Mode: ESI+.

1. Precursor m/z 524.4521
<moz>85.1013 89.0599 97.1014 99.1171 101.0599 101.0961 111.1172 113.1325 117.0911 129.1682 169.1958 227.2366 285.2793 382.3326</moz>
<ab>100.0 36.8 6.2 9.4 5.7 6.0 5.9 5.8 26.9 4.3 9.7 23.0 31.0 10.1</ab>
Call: Likely formula C28H58O7 ([M+NH4]+, ion C28H62NO7+). Class: Organooxygen compounds. (p = 0.99). Retention 715 s.
Possible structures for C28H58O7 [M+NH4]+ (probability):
  0.43 CCCCCCCCCCCCOCC(C)OCC(C)OCC(C)OCC(C)OCCOCCO
  0.57 not listed

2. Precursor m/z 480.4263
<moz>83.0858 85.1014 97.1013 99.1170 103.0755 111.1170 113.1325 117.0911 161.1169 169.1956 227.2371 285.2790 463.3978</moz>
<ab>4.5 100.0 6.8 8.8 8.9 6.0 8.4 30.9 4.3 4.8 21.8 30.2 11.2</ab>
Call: Likely formula C26H54O6 ([M+NH4]+, ion C26H58NO6+). Class: Organooxygen compounds. (p = 0.90). Retention 717 s.
Possible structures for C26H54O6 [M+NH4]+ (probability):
  0.16 CCCCCCCCCCCCOCC(C)OCC(C)OCC(C)OCC(C)OCCO (in silico)
  0.84 not listed

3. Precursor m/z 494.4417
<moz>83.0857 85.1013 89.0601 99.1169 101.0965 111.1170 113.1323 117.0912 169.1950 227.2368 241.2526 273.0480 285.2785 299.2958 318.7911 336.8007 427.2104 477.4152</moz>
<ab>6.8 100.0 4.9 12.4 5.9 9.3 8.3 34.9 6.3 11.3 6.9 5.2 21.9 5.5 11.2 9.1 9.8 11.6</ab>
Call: Likely formula C27H56O6 ([M+NH4]+, ion C27H60NO6+). Class: Organooxygen compounds. (p = 0.96). Retention 741 s.
Possible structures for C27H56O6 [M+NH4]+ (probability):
  0.20 CCCCCCCCCCCCOCC(C)OCC(C)OCC(C)OCC(C)OCC(C)O (in silico)
  0.07 CCCCCCCCCCCCOC(C)COC(C)COC(C)COC(C)COC(C)CO
  0.73 not listed

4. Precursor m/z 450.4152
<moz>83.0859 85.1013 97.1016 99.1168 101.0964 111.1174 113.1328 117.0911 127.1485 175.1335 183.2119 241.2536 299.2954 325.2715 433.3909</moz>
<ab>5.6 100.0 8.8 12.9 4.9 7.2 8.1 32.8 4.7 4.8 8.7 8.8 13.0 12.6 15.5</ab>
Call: Likely formula C25H52O5 ([M+NH4]+, ion C25H56NO5+). Class: Organooxygen compounds. (p = 0.97). Retention 743 s.
Possible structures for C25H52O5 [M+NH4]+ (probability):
  0.17 CCCCCCCCCCCCCOCC(C)OCC(C)OCC(C)OCC(C)O (in silico)
  0.03 CC(C)CCCCCCCCCCOCC(C)OCC(C)OCC(C)OCC(C)O (in silico)
  0.80 not listed

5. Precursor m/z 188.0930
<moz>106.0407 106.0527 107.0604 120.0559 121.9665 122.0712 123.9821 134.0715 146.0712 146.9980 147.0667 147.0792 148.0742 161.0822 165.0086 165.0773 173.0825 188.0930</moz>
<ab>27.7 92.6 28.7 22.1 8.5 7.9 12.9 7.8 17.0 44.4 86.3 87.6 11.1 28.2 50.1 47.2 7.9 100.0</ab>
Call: Ion formula C9H10N5+; adduct and structure open. (p = 0.98). Retention 777 s.

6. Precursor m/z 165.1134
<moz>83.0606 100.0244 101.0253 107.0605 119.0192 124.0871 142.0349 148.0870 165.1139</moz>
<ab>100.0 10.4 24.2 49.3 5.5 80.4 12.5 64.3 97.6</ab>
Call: Ion formula C8H13N4+; adduct and structure open. (p = 1.00). Retention 786 s.

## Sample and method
MS platform: Q Exactive
Run details: blank or medium control
Study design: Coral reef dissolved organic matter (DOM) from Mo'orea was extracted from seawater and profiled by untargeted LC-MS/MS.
Method: Q Exactive LC-MS/MS, PPL extract
Project: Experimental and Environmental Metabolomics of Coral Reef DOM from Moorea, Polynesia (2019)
